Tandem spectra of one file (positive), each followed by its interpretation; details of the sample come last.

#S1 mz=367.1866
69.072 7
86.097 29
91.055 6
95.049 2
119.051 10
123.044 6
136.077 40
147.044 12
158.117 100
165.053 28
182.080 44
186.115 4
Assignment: C18H27N2O6+; most likely C18H26N2O6 as [M+H]+. No structure assigned. (p = 0.97). It comes off at 11.3 min.
Possible structures for C18H26N2O6 [M+H]+ (probability): CCC(C)C(NC(=O)C(C)O)C(=O)NC(Cc1ccc(O)cc1)C(=O)O (in silico): 8% | CC(C)CC(NC(=O)C(C)O)C(=O)NC(Cc1ccc(O)cc1)C(=O)O (in silico): 4% | other: 88%
Assigned peaks: m/z 86.097 C5H12N+ | m/z 91.055 C7H7+ | m/z 123.044 C7H7O2+ | m/z 136.077 C8H10NO+ | m/z 147.044 C9H7O2+ | m/z 158.117 C8H16NO2+

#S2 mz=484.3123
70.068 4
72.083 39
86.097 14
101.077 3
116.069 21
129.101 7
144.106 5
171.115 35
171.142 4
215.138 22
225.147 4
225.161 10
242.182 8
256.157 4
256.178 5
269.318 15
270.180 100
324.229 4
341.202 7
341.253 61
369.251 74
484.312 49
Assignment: C23H42N5O6+; most likely C23H41N5O6 as [M+H]+. No structure assigned. (p = 0.92). It comes off at 11.3 min.
Assigned peaks: m/z 86.097 C5H12N+ | m/z 215.138 C10H19N2O3+ | m/z 225.161 C12H21N2O2+ | m/z 256.178 C11H22N5O2+ | m/z 270.180 C13H24N3O3+ | m/z 341.253 C17H33N4O3+ loss of C6H9NO3 | m/z 369.251 C18H33N4O4+ loss of C5H9NO2 | m/z 484.312 C23H42N5O6+ (precursor)

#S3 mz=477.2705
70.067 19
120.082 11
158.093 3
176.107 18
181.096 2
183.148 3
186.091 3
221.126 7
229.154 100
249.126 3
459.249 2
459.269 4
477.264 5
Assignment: C24H37N4O6+; most likely C24H36N4O6 as [M+H]+. No structure assigned. (p = 0.99). It comes off at 11.4 min.
Possible structures for C24H36N4O6 [M+H]+ (probability): CC(C)CC(NC(=O)C1CCCN1C(=O)C(NC(=O)C(N)Cc1ccccc1)C(C)O)C(=O)O (in silico): 9% | CCC(C)C(NC(=O)C1CCCN1C(=O)C(NC(=O)C(N)Cc1ccccc1)C(C)O)C(=O)O (in silico): 6% | other: 85%
Assigned peaks: m/z 176.107 C11H14NO+ | m/z 229.154 C11H21N2O3+

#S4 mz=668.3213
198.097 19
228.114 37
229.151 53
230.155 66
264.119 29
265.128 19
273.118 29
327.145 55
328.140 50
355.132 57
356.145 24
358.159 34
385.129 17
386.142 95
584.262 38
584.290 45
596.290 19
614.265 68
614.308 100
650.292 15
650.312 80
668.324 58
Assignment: Unknown. It comes off at 11.4 min.

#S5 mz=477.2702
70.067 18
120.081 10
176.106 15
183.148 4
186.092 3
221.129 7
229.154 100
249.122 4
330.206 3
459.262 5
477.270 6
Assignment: C24H37N4O6+; most likely C24H36N4O6 as [M+H]+. No structure assigned. (p = 0.99). It comes off at 11.4 min.
Possible structures for C24H36N4O6 [M+H]+ (probability): CC(C)CC(NC(=O)C1CCCN1C(=O)C(NC(=O)C(N)Cc1ccccc1)C(C)O)C(=O)O (in silico): 9% | CCC(C)C(NC(=O)C1CCCN1C(=O)C(NC(=O)C(N)Cc1ccccc1)C(C)O)C(=O)O (in silico): 6% | other: 85%
Assigned peaks: m/z 120.081 C8H10N+ | m/z 221.129 C12H17N2O2+ | m/z 229.154 C11H21N2O3+ | m/z 459.262 C24H35N4O5+ loss of H2O | m/z 477.270 C24H37N4O6+ (precursor)

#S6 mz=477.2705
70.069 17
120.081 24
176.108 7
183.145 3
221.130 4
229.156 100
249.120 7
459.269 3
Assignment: Ion formula C24H37N4O6+; adduct and structure open. (p = 1.00). It comes off at 11.4 min.
Assigned peaks: m/z 120.081 C8H10N+ | m/z 176.108 C11H14NO+ | m/z 229.156 C11H21N2O3+ | m/z 249.120 C8H17N4O5+

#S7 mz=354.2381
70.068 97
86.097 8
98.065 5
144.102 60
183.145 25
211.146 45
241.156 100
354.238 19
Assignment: C18H32N3O4+; most likely C18H31N3O4 as [M+H]+. No structure assigned. (p = 1.00). It comes off at 11.5 min.
Assigned peaks: m/z 86.097 C5H12N+ | m/z 144.102 C7H14NO2+ | m/z 211.146 C11H19N2O2+ loss of C7H13NO2 | m/z 241.156 C12H21N2O3+ loss of C6H11NO | m/z 354.238 C18H32N3O4+ (precursor)

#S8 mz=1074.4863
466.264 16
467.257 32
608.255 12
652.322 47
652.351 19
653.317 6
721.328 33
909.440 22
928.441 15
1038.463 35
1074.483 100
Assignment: Unassigned. It comes off at 11.5 min.

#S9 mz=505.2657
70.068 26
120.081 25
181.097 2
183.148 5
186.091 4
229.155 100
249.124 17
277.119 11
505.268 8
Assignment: C25H37N4O7+; most likely C25H36N4O7 as [M+H]+. No structure assigned. (p = 1.00). It comes off at 11.6 min.
Assigned peaks: m/z 120.081 C8H10N+ | m/z 183.148 C10H19N2O+ | m/z 186.091 C12H12NO+ | m/z 229.155 C11H21N2O3+ | m/z 249.124 C13H17N2O3+ | m/z 277.119 C14H17N2O4+ | m/z 505.268 C25H37N4O7+ (precursor)

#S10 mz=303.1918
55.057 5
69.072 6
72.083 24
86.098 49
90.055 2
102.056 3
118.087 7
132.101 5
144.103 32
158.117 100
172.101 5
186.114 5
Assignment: C14H27N2O5+; most likely C14H26N2O5 as [M+H]+. No structure assigned. (p = 1.00). It comes off at 11.8 min.
Assigned peaks: m/z 86.098 C5H12N+ | m/z 118.087 C5H12NO2+ loss of C9H15NO3 | m/z 144.103 C7H14NO2+ loss of C7H13NO3 | m/z 158.117 C8H16NO2+ loss of C6H11NO3

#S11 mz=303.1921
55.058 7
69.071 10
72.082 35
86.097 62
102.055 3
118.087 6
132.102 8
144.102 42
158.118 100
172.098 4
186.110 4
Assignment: C14H27N2O5+; most likely C14H26N2O5 as [M+H]+. No structure assigned. (p = 1.00). It comes off at 11.8 min.
Assigned peaks: m/z 72.082 C4H10N+ | m/z 86.097 C5H12N+ | m/z 118.087 C5H12NO2+ loss of C9H15NO3 | m/z 132.102 C6H14NO2+ loss of C8H13NO3 | m/z 144.102 C7H14NO2+ loss of C7H13NO3 | m/z 158.118 C8H16NO2+ loss of C6H11NO3 | m/z 172.098 C8H14NO3+ loss of C6H13NO2

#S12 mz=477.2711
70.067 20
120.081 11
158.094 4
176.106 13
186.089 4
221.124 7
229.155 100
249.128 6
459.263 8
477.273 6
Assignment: C24H37N4O6+; most likely C24H36N4O6 as [M+H]+. No structure assigned. (p = 0.99). It comes off at 11.8 min.
Possible structures for C24H36N4O6 [M+H]+ (probability): CC(C)CC(NC(=O)C1CCCN1C(=O)C(NC(=O)C(N)Cc1ccccc1)C(C)O)C(=O)O (in silico): 9% | CCC(C)C(NC(=O)C1CCCN1C(=O)C(NC(=O)C(N)Cc1ccccc1)C(C)O)C(=O)O (in silico): 6% | other: 85%
Assigned peaks: m/z 120.081 C8H10N+ | m/z 221.124 C7H17N4O4+ | m/z 229.155 C11H21N2O3+ | m/z 249.128 C18H17O+ | m/z 459.263 C24H35N4O5+ loss of H2O | m/z 477.273 C24H37N4O6+ (precursor)

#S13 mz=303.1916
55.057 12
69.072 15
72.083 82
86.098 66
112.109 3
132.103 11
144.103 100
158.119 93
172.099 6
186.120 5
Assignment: C14H27N2O5+; most likely C14H26N2O5 as [M+H]+. No structure assigned. (p = 0.99). It comes off at 11.8 min.
Assigned peaks: m/z 86.098 C5H12N+ | m/z 132.103 C6H14NO2+ loss of C8H13NO3 | m/z 144.103 C7H14NO2+ loss of C7H13NO3 | m/z 158.119 C8H16NO2+ loss of C6H11NO3

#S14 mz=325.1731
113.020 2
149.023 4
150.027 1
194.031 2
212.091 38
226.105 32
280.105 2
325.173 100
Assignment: C14H26N2NaO5+; most likely C14H26N2O5 as [M+Na]+. No structure assigned. (p = 0.99). It comes off at 11.8 min.
Assigned peaks: m/z 149.023 C8H5O3+ loss of C6H21N2NaO2 | m/z 226.105 C9H17NNaO4+ loss of C5H9NO | m/z 325.173 C14H26N2NaO5+ (precursor)

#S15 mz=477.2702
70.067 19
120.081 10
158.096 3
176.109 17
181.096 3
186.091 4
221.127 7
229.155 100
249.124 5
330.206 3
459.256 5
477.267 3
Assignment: C24H37N4O6+; most likely C24H36N4O6 as [M+H]+. No structure assigned. (p = 0.99). It comes off at 11.8 min.
Possible structures for C24H36N4O6 [M+H]+ (probability): CC(C)CC(NC(=O)C1CCCN1C(=O)C(NC(=O)C(N)Cc1ccccc1)C(C)O)C(=O)O (in silico): 9% | CCC(C)C(NC(=O)C1CCCN1C(=O)C(NC(=O)C(N)Cc1ccccc1)C(C)O)C(=O)O (in silico): 6% | other: 85%
Assigned peaks: m/z 120.081 C8H10N+ | m/z 229.155 C11H21N2O3+ | m/z 249.124 C13H17N2O3+ | m/z 477.267 C24H37N4O6+ (precursor)

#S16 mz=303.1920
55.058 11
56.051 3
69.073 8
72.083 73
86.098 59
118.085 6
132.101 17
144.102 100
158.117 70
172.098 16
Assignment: C14H27N2O5+; most likely C14H26N2O5 as [M+H]+. No structure assigned. Another ion of the same compound would help confirm this. (p = 0.93). It comes off at 11.9 min.
Assigned peaks: m/z 144.102 C7H14NO2+ loss of C7H13NO3 | m/z 158.117 C8H16NO2+ loss of C6H11NO3 | m/z 172.098 C8H14NO3+ loss of C6H13NO2

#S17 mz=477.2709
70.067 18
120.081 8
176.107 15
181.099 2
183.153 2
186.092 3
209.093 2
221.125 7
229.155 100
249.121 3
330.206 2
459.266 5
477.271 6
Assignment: C24H37N4O6+; most likely C24H36N4O6 as [M+H]+. No structure assigned. (p = 0.99). It comes off at 11.9 min.
Possible structures for C24H36N4O6 [M+H]+ (probability): CC(C)CC(NC(=O)C1CCCN1C(=O)C(NC(=O)C(N)Cc1ccccc1)C(C)O)C(=O)O (in silico): 9% | CCC(C)C(NC(=O)C1CCCN1C(=O)C(NC(=O)C(N)Cc1ccccc1)C(C)O)C(=O)O (in silico): 6% | other: 85%
Assigned peaks: m/z 120.081 C8H10N+ | m/z 176.107 C11H14NO+ | m/z 221.125 C7H17N4O4+ | m/z 229.155 C11H21N2O3+ | m/z 477.271 C24H37N4O6+ (precursor)

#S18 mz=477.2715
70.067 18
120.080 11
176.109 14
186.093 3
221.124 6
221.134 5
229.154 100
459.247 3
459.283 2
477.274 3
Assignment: C24H37N4O6+; most likely C24H36N4O6 as [M+H]+. No structure assigned. (p = 0.98). It comes off at 11.9 min.
Possible structures for C24H36N4O6 [M+H]+ (probability): CC(C)CC(NC(=O)C1CCCN1C(=O)C(NC(=O)C(N)Cc1ccccc1)C(C)O)C(=O)O (in silico): 9% | CCC(C)C(NC(=O)C1CCCN1C(=O)C(NC(=O)C(N)Cc1ccccc1)C(C)O)C(=O)O (in silico): 6% | other: 85%
Assigned peaks: m/z 120.080 C8H10N+ | m/z 221.124 C7H17N4O4+ | m/z 221.134 C17H17+ | m/z 229.154 C11H21N2O3+ | m/z 477.274 C24H37N4O6+ (precursor)

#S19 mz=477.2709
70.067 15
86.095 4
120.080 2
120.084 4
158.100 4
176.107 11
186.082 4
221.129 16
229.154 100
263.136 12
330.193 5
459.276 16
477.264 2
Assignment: C24H37N4O6+; most likely C24H36N4O6 as [M+H]+. No structure assigned. (p = 0.97). It comes off at 11.9 min.
Assigned peaks: m/z 176.107 C11H14NO+ | m/z 221.129 C12H17N2O2+ | m/z 229.154 C11H21N2O3+ | m/z 263.136 C9H19N4O5+ | m/z 330.193 C16H28NO6+ loss of C8H9N3

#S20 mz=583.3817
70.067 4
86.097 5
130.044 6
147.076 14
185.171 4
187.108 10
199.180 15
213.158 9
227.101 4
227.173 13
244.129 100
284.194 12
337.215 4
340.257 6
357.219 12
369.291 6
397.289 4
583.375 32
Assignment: C28H51N6O7+; most likely C28H50N6O7 as [M+H]+. No structure assigned. (p = 0.96). It comes off at 12.1 min.
Possible structures for C28H50N6O7 [M+H]+ (probability): CCC(C)C(N)C(=O)NC(C(=O)NC(C(=O)N1CCCC1C(=O)NC(CCC(N)=O)C(=O)O)C(C)CC)C(C)CC (in silico): 4% | CCC(C)C(NC(=O)C(N)CC(C)C)C(=O)NC(C(=O)N1CCCC1C(=O)NC(CCC(N)=O)C(=O)O)C(C)CC (in silico): 3% | CC(C)CC(N)C(=O)NC(CC(C)C)C(=O)NC(CC(C)C)C(=O)N1CCCC1C(=O)NC(CCC(N)=O)C(=O)O: 3% | other: 90%
Assigned peaks: m/z 86.097 C5H12N+ | m/z 147.076 C5H11N2O3+ | m/z 187.108 C8H15N2O3+ | m/z 199.180 C11H23N2O+ | m/z 244.129 C10H18N3O4+ | m/z 284.194 C9H26N5O5+ | m/z 337.215 C18H29N2O4+ | m/z 340.257 C13H34N5O5+ | m/z 369.291 C24H37N2O+ | m/z 397.289 C18H41N2O7+ loss of C10H10N4

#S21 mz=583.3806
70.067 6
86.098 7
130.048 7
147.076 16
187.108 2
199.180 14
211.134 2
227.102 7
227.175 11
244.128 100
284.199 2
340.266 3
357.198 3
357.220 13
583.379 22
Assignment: C28H51N6O7+; most likely C28H50N6O7 as [M+H]+. No structure assigned. (p = 0.99). It comes off at 12.1 min.
Possible structures for C28H50N6O7 [M+H]+ (probability): CCC(C)C(N)C(=O)NC(C(=O)NC(C(=O)N1CCCC1C(=O)NC(CCC(N)=O)C(=O)O)C(C)CC)C(C)CC (in silico): 4% | CCC(C)C(NC(=O)C(N)CC(C)C)C(=O)NC(C(=O)N1CCCC1C(=O)NC(CCC(N)=O)C(=O)O)C(C)CC (in silico): 3% | CC(C)CC(N)C(=O)NC(CC(C)C)C(=O)NC(CC(C)C)C(=O)N1CCCC1C(=O)NC(CCC(N)=O)C(=O)O: 3% | other: 90%
Assigned peaks: m/z 147.076 C5H11N2O3+ | m/z 199.180 C11H23N2O+ | m/z 227.102 C10H15N2O4+ | m/z 227.175 C12H23N2O2+ | m/z 583.379 C28H51N6O7+ (precursor)

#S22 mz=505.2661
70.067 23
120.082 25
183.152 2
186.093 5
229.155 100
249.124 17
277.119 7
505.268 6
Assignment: C25H37N4O7+; most likely C25H36N4O7 as [M+H]+. No structure assigned. (p = 0.99). It comes off at 12.1 min.
Assigned peaks: m/z 120.082 C8H10N+ | m/z 186.093 C12H12NO+ | m/z 229.155 C11H21N2O3+ | m/z 249.124 C13H17N2O3+ | m/z 277.119 C14H17N2O4+ | m/z 505.268 C25H37N4O7+ (precursor)

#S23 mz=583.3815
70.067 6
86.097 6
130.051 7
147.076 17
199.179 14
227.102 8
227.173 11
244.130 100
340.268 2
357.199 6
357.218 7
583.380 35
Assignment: C28H51N6O7+; most likely C28H50N6O7 as [M+H]+. No structure assigned. (p = 0.99). It comes off at 12.1 min.
Possible structures for C28H50N6O7 [M+H]+ (probability): CCC(C)C(N)C(=O)NC(C(=O)NC(C(=O)N1CCCC1C(=O)NC(CCC(N)=O)C(=O)O)C(C)CC)C(C)CC (in silico): 4% | CCC(C)C(NC(=O)C(N)CC(C)C)C(=O)NC(C(=O)N1CCCC1C(=O)NC(CCC(N)=O)C(=O)O)C(C)CC (in silico): 3% | CC(C)CC(N)C(=O)NC(CC(C)C)C(=O)NC(CC(C)C)C(=O)N1CCCC1C(=O)NC(CCC(N)=O)C(=O)O: 3% | other: 90%
Assigned peaks: m/z 86.097 C5H12N+ | m/z 130.051 C5H8NO3+ | m/z 147.076 C5H11N2O3+ | m/z 227.102 C10H15N2O4+ | m/z 244.130 C10H18N3O4+ | m/z 583.380 C28H51N6O7+ (precursor)

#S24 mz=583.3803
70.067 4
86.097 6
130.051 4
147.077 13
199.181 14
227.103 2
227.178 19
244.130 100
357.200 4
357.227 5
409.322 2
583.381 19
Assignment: C28H51N6O7+; most likely C28H50N6O7 as [M+H]+. No structure assigned. Likely class: Polypeptides. (p = 0.99). It comes off at 12.2 min.
Possible structures for C28H50N6O7 [M+H]+ (probability): CCC(C)C(N)C(=O)NC(C(=O)NC(C(=O)N1CCCC1C(=O)NC(CCC(N)=O)C(=O)O)C(C)CC)C(C)CC (in silico): 4% | CCC(C)C(NC(=O)C(N)CC(C)C)C(=O)NC(C(=O)N1CCCC1C(=O)NC(CCC(N)=O)C(=O)O)C(C)CC (in silico): 3% | CC(C)CC(N)C(=O)NC(CC(C)C)C(=O)NC(CC(C)C)C(=O)N1CCCC1C(=O)NC(CCC(N)=O)C(=O)O: 3% | other: 90%
Assigned peaks: m/z 86.097 C5H12N+ | m/z 130.051 C5H8NO3+ | m/z 147.077 C5H11N2O3+ | m/z 199.181 C11H23N2O+ | m/z 244.130 C10H18N3O4+ | m/z 583.381 C28H51N6O7+ (precursor)

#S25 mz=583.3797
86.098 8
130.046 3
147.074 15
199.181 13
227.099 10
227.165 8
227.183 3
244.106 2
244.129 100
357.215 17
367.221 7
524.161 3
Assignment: C28H51N6O7+; most likely C28H50N6O7 as [M+H]+. No structure assigned. (p = 0.97). It comes off at 12.2 min.
Possible structures for C28H50N6O7 [M+H]+ (probability): CCC(C)C(N)C(=O)NC(C(=O)NC(C(=O)N1CCCC1C(=O)NC(CCC(N)=O)C(=O)O)C(C)CC)C(C)CC (in silico): 4% | CCC(C)C(NC(=O)C(N)CC(C)C)C(=O)NC(C(=O)N1CCCC1C(=O)NC(CCC(N)=O)C(=O)O)C(C)CC (in silico): 3% | CC(C)CC(N)C(=O)NC(CC(C)C)C(=O)NC(CC(C)C)C(=O)N1CCCC1C(=O)NC(CCC(N)=O)C(=O)O: 3% | other: 90%
Assigned peaks: m/z 199.181 C11H23N2O+ | m/z 227.099 C5H15N4O6+ | m/z 227.165 C13H23O3+ | m/z 357.215 C16H29N4O5+

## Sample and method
Source given for the study: vinegar
Mass spectrometer: Agilent 5977B,  TripleTOF5600
Material: commercial vinegar
Data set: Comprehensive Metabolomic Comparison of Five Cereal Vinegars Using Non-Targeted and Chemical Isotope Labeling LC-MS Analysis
Tags: GC-MS, LC-MS
Repository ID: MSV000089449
